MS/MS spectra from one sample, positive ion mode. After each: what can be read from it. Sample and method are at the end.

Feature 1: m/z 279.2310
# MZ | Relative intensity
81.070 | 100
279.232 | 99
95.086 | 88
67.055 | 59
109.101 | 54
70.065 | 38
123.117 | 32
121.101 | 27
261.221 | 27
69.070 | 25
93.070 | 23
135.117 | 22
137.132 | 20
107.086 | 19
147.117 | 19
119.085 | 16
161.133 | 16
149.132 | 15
Lipid FA 18:3 (C18H30O2, [M+H]+), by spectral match. Class: fatty acid. It comes off at 5.0 min.
Peaks:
- 279.232 C18H31O2+ (precursor)
- 261.221 C18H29O+ (H2O lost)
- 161.133 C12H17+
- 149.132 C11H17+
- 147.117 C11H15+
- 137.132 C10H17+
- 135.117 C10H15+
- 123.117 C9H15+
- 121.101 C9H13+
- 119.085 C9H11+
- 109.101 C8H13+
- 107.086 C8H11+
- 95.086 C7H11+
- 93.070 C7H9+
- 81.070 C6H9+
- 69.070 C5H9+
- 67.055 C5H7+

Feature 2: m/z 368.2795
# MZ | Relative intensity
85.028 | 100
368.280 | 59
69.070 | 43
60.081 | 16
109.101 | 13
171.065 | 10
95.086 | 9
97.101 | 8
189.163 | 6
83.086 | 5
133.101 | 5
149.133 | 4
Lipid: CAR 14:2 (C21H37NO4, [M+H]+). It comes off at 5.1 min.
Peaks:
- 368.280 C21H38NO4+ (precursor)
- 189.163 C14H21+
- 171.065 C8H11O4+
- 149.133 C11H17+
- 133.101 C10H13+
- 109.101 C8H13+
- 97.101 C7H13+
- 95.086 C7H11+
- 85.028 C4H5O2+
- 83.086 C6H11+
- 69.070 C5H9+
- 60.081 C3H10N+

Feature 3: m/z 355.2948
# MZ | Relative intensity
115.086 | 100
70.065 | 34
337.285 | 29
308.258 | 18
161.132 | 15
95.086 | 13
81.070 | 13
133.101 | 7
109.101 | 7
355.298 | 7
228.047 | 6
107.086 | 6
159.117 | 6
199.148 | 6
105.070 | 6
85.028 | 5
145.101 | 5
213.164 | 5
C20H39N2O3+; most likely C20H38N2O3 as [M+H]+. No structure assigned. Likely class: Carboxylic acids and derivatives. (p = 0.78). It comes off at 5.2 min.
Peaks:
- 355.298 C20H39N2O3+ (precursor)
- 337.285 C20H37N2O2+ (H2O lost)
- 308.258 C19H34NO2+ (CH5NO lost)
- 161.132 C12H17+
- 159.117 C12H15+
- 145.101 C11H13+
- 133.101 C10H13+
- 115.086 C5H11N2O+
- 109.101 C8H13+
- 107.086 C8H11+
- 105.070 C8H9+
- 95.086 C7H11+
- 85.028 C4H5O2+
- 81.070 C6H9+
- 70.065 C4H8N+

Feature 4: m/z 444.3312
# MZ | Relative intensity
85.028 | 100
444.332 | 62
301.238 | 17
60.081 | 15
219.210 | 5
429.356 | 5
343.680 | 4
Fragments are those of a acylcarnitine. Mass fits CAR 17:1;O2, C24H45NO6, as [M+H]+. It comes off at 5.2 min.
Peaks:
- 444.332 C24H46NO6+ (precursor)
- 301.238 C17H33O4+
- 219.210 C16H27+
- 85.028 C4H5O2+
- 60.081 C3H10N+

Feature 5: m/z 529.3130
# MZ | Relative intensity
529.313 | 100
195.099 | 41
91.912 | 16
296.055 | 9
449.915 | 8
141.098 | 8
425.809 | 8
Unknown. It comes off at 5.2 min.

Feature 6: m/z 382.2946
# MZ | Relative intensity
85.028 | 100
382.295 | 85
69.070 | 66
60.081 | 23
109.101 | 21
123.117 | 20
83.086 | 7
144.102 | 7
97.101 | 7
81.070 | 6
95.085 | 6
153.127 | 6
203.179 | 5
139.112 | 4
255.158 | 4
Fragments are those of a acylcarnitine. Mass fits CAR 15:2, C22H39NO4, as [M+H]+. It comes off at 5.4 min.
Peaks:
- 382.295 C22H40NO4+ (precursor)
- 203.179 C15H23+
- 153.127 C10H17O+
- 144.102 C7H14NO2+
- 139.112 C9H15O+
- 123.117 C9H15+
- 109.101 C8H13+
- 97.101 C7H13+
- 95.085 C7H11+
- 85.028 C4H5O2+
- 83.086 C6H11+
- 81.070 C6H9+
- 69.070 C5H9+
- 60.081 C3H10N+

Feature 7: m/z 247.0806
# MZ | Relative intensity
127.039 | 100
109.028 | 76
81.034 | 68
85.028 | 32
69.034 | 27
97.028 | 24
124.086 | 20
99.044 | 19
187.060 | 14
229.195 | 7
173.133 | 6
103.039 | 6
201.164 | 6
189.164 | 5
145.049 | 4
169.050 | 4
Ion formula C10H15O7+; adduct and structure open. (p = 1.00). It comes off at 5.5 min.
Structure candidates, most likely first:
- 0.09 CC(=O)OC1C2COC(O2)C(OC(C)=O)C1O as [M+H]+
- 0.05 cellulose acetate, CC(=O)OCC1OC(O)C(OC(C)=O)C(O)C1O as [M+H-H2O]+
- 0.04 CC(=O)OC1C2OCC(O2)C(O)C1OC(C)=O as [M+H]+
- 0.04 CC(=O)OCC1OC(O)(COC(C)=O)C(O)C1O as [M+H-H2O]+
- 0.78 not listed
Peaks:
- 187.060 C8H11O5+ (C2H4O2 lost)
- 169.050 C8H9O4+ (C2H6O3 lost)
- 145.049 C6H9O4+
- 127.039 C6H7O3+
- 109.028 C6H5O2+
- 103.039 C4H7O3+
- 99.044 C5H7O2+
- 97.028 C5H5O2+
- 85.028 C4H5O2+
- 81.034 C5H5O+
- 69.034 C4H5O+

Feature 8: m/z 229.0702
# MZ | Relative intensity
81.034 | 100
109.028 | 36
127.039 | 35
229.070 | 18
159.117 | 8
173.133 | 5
Ion formula C10H13O6+; adduct and structure open. (p = 1.00). It comes off at 5.5 min.
Peaks:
- 229.070 C10H13O6+ (precursor)
- 127.039 C6H7O3+
- 109.028 C6H5O2+
- 81.034 C5H5O+

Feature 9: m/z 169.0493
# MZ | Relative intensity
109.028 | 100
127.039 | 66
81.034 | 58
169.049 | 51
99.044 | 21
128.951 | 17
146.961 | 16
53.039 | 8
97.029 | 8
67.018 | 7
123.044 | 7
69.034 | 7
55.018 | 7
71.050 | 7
Ion formula C8H9O4+; adduct and structure open. (p = 0.99). It comes off at 5.5 min.
Peaks:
- 169.049 C8H9O4+ (precursor)
- 127.039 C6H7O3+ (C2H2O lost)
- 123.044 C7H7O2+ (CH2O2 lost)
- 109.028 C6H5O2+ (C2H4O2 lost)
- 99.044 C5H7O2+ (C3H2O2 lost)
- 97.029 C5H5O2+ (C3H4O2 lost)
- 81.034 C5H5O+ (C3H4O3 lost)
- 71.050 C4H7O+ (C4H2O3 lost)
- 69.034 C4H5O+
- 67.018 C4H3O+
- 55.018 C3H3O+
- 53.039 C4H5+

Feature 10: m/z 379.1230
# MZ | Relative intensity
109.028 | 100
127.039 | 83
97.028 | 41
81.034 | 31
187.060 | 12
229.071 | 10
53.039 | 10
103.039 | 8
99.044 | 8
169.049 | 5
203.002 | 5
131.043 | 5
Ion formula C15H23O11+; adduct and structure open. (p = 1.00). It comes off at 5.5 min.
Peaks:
- 229.071 C10H13O6+
- 187.060 C8H11O5+
- 169.049 C8H9O4+
- 127.039 C6H7O3+
- 109.028 C6H5O2+
- 103.039 C4H7O3+
- 99.044 C5H7O2+
- 97.028 C5H5O2+
- 81.034 C5H5O+
- 53.039 C4H5+

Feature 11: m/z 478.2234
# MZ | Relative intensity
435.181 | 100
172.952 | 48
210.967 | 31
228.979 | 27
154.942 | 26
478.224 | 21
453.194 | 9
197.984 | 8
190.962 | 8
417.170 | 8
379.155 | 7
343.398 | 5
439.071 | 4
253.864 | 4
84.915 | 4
Not annotated. It comes off at 5.8 min.

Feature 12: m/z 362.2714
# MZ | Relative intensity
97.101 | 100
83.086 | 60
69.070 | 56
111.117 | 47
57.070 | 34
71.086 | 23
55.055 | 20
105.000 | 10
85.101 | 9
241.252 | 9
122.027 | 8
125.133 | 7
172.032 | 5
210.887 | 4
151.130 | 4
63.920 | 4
Ion formula C19H40NO3S+; adduct and structure open. Likely class: Carboxylic acids and derivatives. (p = 0.99). It comes off at 5.8 min.
Peaks:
- 241.252 C16H33O+
- 125.133 C9H17+
- 122.027 C3H8NO2S+
- 111.117 C8H15+
- 105.000 C3H5O2S+
- 97.101 C7H13+
- 85.101 C6H13+
- 83.086 C6H11+
- 71.086 C5H11+
- 69.070 C5H9+
- 57.070 C4H9+
- 55.055 C4H7+

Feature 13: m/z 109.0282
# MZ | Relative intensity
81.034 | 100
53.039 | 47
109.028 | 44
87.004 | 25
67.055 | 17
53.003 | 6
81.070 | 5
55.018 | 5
Ion formula C6H5O2+; adduct and structure open. (p = 1.00). It comes off at 5.9 min.
Structure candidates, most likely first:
- 0.27 1,4-benzoquinone, O=C1C=CC(=O)C=C1 as [M+H]+
- 0.10 5-Hydroxymethyl-2-furancarboxaldehyde, O=Cc1ccc(CO)o1 as [M+H-H2O]+
- 0.06 1,2-Benzoquinone, O=C1C=CC=CC1=O as [M+H]+
- 0.57 not listed
Peaks:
- 109.028 C6H5O2+ (precursor)
- 81.034 C5H5O+ (CO lost)
- 55.018 C3H3O+ (C3H2O lost)
- 53.039 C4H5+ (C2O2 lost)
- 53.003 C3HO+ (C3H4O lost)

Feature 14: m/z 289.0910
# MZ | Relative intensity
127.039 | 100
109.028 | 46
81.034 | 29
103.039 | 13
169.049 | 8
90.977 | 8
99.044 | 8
Ion formula C12H17O8+; adduct and structure open. (p = 1.00). It comes off at 5.9 min.
Peaks:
- 169.049 C8H9O4+
- 127.039 C6H7O3+
- 109.028 C6H5O2+
- 103.039 C4H7O3+
- 99.044 C5H7O2+
- 81.034 C5H5O+

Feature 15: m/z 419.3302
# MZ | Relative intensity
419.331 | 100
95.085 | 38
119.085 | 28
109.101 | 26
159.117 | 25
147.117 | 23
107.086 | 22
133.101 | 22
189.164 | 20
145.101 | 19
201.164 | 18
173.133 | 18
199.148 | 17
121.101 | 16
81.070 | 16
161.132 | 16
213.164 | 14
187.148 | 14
Ion formula probably C30H43O+. (p = 0.76). It comes off at 6.0 min.
Peaks:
- 419.331 C30H43O+ (precursor)
- 213.164 C16H21+
- 201.164 C15H21+
- 199.148 C15H19+
- 189.164 C14H21+
- 187.148 C14H19+
- 173.133 C13H17+
- 161.132 C12H17+
- 159.117 C12H15+
- 147.117 C11H15+
- 145.101 C11H13+
- 133.101 C10H13+
- 121.101 C9H13+
- 119.085 C9H11+
- 109.101 C8H13+
- 107.086 C8H11+
- 95.085 C7H11+
- 81.070 C6H9+

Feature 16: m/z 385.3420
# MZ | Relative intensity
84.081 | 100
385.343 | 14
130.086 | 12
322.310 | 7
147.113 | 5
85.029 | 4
C22H45N2O3+; most likely C22H44N2O3 as [M+H]+. No structure assigned. Likely class: Carboxylic acids and derivatives. (p = 0.99). It comes off at 6.1 min.
Structure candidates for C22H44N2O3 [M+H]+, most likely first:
- 0.18 2-amino-6-(hexadecanoylamino)hexanoic acid, CCCCCCCCCCCCCCCC(=O)NCCCCC(N)C(=O)O
- 0.12 Lys-C16:0, CCCCCCCCCCCCCCCC(=O)NC(CCCCN)C(=O)O
- 0.70 not listed
Peaks:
- 385.343 C22H45N2O3+ (precursor)
- 322.310 C21H40NO+ (CH5NO2 lost)
- 147.113 C6H15N2O2+
- 130.086 C6H12NO2+
- 85.029 C4H5O2+
- 84.081 C5H10N+

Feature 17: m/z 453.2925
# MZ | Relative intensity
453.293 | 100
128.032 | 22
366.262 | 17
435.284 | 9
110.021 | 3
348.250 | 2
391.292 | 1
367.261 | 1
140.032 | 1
C22H42N2NaO6+; most likely C22H42N2O6 as [M+Na]+. No structure assigned. Likely class: Carboxylic acids and derivatives. (p = 1.00). It comes off at 6.3 min.
Structure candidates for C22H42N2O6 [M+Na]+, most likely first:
- 0.44 N-3-hydroxy-13-methyl-hexadecanoyl glycyl-serine, CC(C)CCCCCCCCCCCC(O)CC(=O)NCC(=O)NC(CO)C(=O)O
- 0.05 CCCCCCCCCCCCCCC(O)CC(=O)NCC(=O)NC(CO)C(=O)O (in silico)
- 0.51 not listed
Peaks:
- 453.293 C22H42N2NaO6+ (precursor)
- 435.284 C22H40N2NaO5+ (H2O lost)
- 391.292 C21H40N2NaO3+ (CH2O3 lost)
- 366.262 C19H37NNaO4+ (C3H5NO2 lost)
- 348.250 C19H35NNaO3+
- 140.032 C4H7NNaO3+
- 128.032 C3H7NNaO3+
- 110.021 C3H5NNaO2+

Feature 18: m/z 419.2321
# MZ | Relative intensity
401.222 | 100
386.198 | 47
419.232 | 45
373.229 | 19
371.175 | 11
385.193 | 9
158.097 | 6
Ion formula C26H31N2O3+; adduct and structure open. (p = 0.95). It comes off at 6.3 min.
Peaks:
- 419.232 C26H31N2O3+ (precursor)
- 401.222 C26H29N2O2+ (H2O lost)
- 386.198 C25H26N2O2+•
- 373.229 C25H29N2O+ (CH2O2 lost)
- 371.175 C24H23N2O2+ (C2H8O lost)
- 158.097 C11H12N+

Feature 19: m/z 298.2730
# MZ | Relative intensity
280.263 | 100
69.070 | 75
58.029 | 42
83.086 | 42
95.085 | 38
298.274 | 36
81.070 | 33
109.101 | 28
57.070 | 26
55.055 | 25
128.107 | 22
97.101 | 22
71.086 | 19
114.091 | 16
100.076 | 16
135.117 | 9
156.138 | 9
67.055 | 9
Ion formula C18H36NO2+; adduct and structure open. (p = 0.99). It comes off at 6.3 min.
Peaks:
- 298.274 C18H36NO2+ (precursor)
- 280.263 C18H34NO+ (H2O lost)
- 156.138 C9H18NO+
- 135.117 C10H15+
- 128.107 C7H14NO+
- 114.091 C6H12NO+
- 109.101 C8H13+
- 100.076 C5H10NO+
- 97.101 C7H13+
- 95.085 C7H11+
- 83.086 C6H11+
- 81.070 C6H9+
- 71.086 C5H11+
- 69.070 C5H9+
- 67.055 C5H7+
- 58.029 C2H4NO+
- 57.070 C4H9+
- 55.055 C4H7+

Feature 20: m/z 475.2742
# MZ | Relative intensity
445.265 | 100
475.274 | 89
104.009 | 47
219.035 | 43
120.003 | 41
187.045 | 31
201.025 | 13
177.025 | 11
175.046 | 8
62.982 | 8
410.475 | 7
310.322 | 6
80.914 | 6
Unassigned. It comes off at 6.3 min.

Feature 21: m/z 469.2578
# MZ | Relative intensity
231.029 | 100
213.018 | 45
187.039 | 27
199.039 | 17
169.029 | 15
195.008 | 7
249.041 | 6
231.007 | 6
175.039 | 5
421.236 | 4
No confident match or formula. It comes off at 6.3 min.

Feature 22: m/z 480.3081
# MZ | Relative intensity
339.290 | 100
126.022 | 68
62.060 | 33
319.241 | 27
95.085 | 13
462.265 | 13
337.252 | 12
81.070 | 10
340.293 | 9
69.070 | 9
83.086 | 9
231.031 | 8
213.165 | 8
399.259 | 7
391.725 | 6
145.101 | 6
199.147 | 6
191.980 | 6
Lipid: LPE 18:1 (C23H46NO7P, [M+H]+). The chain is known only by its carbons and double bonds. It comes off at 6.3 min.
Peaks:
- 339.290 C21H39O3+
- 319.241 C17H36O3P+
- 199.147 C15H19+
- 145.101 C11H13+
- 95.085 C7H11+
- 83.086 C6H11+
- 81.070 C6H9+
- 69.070 C5H9+
- 62.060 C2H8NO+

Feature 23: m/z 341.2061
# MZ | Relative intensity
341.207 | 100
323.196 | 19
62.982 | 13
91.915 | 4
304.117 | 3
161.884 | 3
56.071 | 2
Not annotated. It comes off at 6.4 min.

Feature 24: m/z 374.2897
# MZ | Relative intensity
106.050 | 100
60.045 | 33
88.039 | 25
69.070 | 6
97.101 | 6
C20H40NO5+; most likely C20H39NO5 as [M+H]+. No structure assigned. (p = 0.98). It comes off at 6.5 min.
Structure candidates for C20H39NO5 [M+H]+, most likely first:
- 0.14 CCCCCCCCCCCCCCC(O)CC(=O)NC(CO)C(=O)O (in silico)
- 0.86 not listed
Peaks:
- 106.050 C3H8NO3+
- 97.101 C7H13+
- 88.039 C3H6NO2+
- 69.070 C5H9+
- 60.045 C2H6NO+

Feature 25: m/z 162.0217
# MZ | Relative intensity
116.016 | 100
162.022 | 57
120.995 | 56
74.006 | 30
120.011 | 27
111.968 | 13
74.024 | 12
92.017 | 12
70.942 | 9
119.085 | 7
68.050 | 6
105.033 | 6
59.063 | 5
Ion formula C5H8NO3S+; adduct and structure open. Likely class: Carboxylic acids and derivatives. (p = 1.00). It comes off at 6.7 min.
Peaks:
- 162.022 C5H8NO3S+ (precursor)
- 120.995 C3H5O3S+ (C2H3N lost)
- 120.011 C3H6NO2S+ (C2H2O lost)
- 116.016 C4H6NOS+ (CH2O2 lost)
- 92.017 C2H6NOS+ (C3H2O2 lost)
- 74.024 C2H4NO2+ (C3H4OS lost)
- 74.006 C2H4NS+ (C3H4O3 lost)
- 68.050 C4H6N+ (CH2O3S lost)

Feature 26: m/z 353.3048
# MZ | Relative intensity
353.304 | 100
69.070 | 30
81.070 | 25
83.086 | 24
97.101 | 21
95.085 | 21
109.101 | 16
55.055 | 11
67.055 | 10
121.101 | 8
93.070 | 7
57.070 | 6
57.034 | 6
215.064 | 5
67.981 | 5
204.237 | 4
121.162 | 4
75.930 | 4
Ion formula C22H41O3+; adduct and structure open. (p = 1.00). It comes off at 7.0 min.
Peaks:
- 353.304 C22H41O3+ (precursor)
- 121.101 C9H13+
- 109.101 C8H13+
- 97.101 C7H13+
- 95.085 C7H11+
- 93.070 C7H9+
- 83.086 C6H11+
- 81.070 C6H9+
- 69.070 C5H9+
- 67.055 C5H7+
- 57.070 C4H9+
- 57.034 C3H5O+
- 55.055 C4H7+

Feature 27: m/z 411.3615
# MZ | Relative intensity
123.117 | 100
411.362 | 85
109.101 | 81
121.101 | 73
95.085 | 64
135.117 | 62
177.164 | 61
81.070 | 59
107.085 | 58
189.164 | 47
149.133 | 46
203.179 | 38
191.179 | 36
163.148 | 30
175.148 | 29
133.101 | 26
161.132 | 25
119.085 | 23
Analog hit: Katonic acid methyl ester | COC(=O)C1(C)CCC2(C)CCC3(C)C(=CCC4C5(C)CCC(O)C(C)(C)C5CCC43C)C2C1 | [M+H-H2O]+ | delta -42.0106 | -C2H2O. (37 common, 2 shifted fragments) That gives C29H47O+. It comes off at 7.1 min.
Peaks:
- 411.362 C29H47O+ (precursor)
- 203.179 C15H23+
- 191.179 C14H23+
- 189.164 C14H21+
- 177.164 C13H21+
- 175.148 C13H19+
- 163.148 C12H19+
- 161.132 C12H17+
- 149.133 C11H17+
- 135.117 C10H15+
- 133.101 C10H13+
- 123.117 C9H15+
- 121.101 C9H13+
- 119.085 C9H11+
- 109.101 C8H13+
- 107.085 C8H11+
- 95.085 C7H11+
- 81.070 C6H9+

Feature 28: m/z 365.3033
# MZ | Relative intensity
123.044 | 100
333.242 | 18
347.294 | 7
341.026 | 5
C23H41O3+; most likely C23H40O3 as [M+H]+. No structure assigned. (p = 0.97). It comes off at 7.2 min.
Structure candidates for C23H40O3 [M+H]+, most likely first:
- 0.11 5-[(2R)-2-hydroxyheptadecyl]benzene-1,3-diol, CCCCCCCCCCCCCCCC(O)Cc1cc(O)cc(O)c1
- 0.06 [3,4-bis(2-ethylhexoxy)phenyl]methanol, CCCCC(CC)COc1ccc(CO)cc1OCC(CC)CCCC
- 0.03 (3,4-dioctoxyphenyl)methanol, CCCCCCCCOc1ccc(CO)cc1OCCCCCCCC
- 0.80 not listed
Peaks:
- 347.294 C23H39O2+ (H2O lost)
- 123.044 C7H7O2+

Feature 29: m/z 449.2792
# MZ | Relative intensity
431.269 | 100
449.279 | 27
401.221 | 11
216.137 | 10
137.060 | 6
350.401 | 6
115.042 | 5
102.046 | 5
Ion formula C28H37N2O3+; adduct and structure open. (p = 1.00). It comes off at 7.5 min.
Peaks:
- 449.279 C28H37N2O3+ (precursor)
- 431.269 C28H35N2O2+ (H2O lost)
- 401.221 C26H29N2O2+ (C2H8O lost)
- 216.137 C14H18NO+
- 137.060 C8H9O2+

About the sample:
Organism: Mus musculus
Acquired on: Q Exactive
Study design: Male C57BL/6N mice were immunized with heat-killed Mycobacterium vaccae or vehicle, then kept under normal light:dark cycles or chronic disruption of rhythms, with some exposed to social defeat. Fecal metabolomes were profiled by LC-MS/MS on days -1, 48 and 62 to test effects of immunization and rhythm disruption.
This injection: latitude and longitude as deposited: 40.10 N, 107.25 W; material: feces; setting: normal light:dark cycle; social defeat: SD; strain: C57BL/6N; treatment: heat-killed Mycobacterium vaccae immunization (vs vehicle); method: C18 reverse phase, positive mode, Q Exactive; time: day -1
Dataset: ONR Primary - Stool
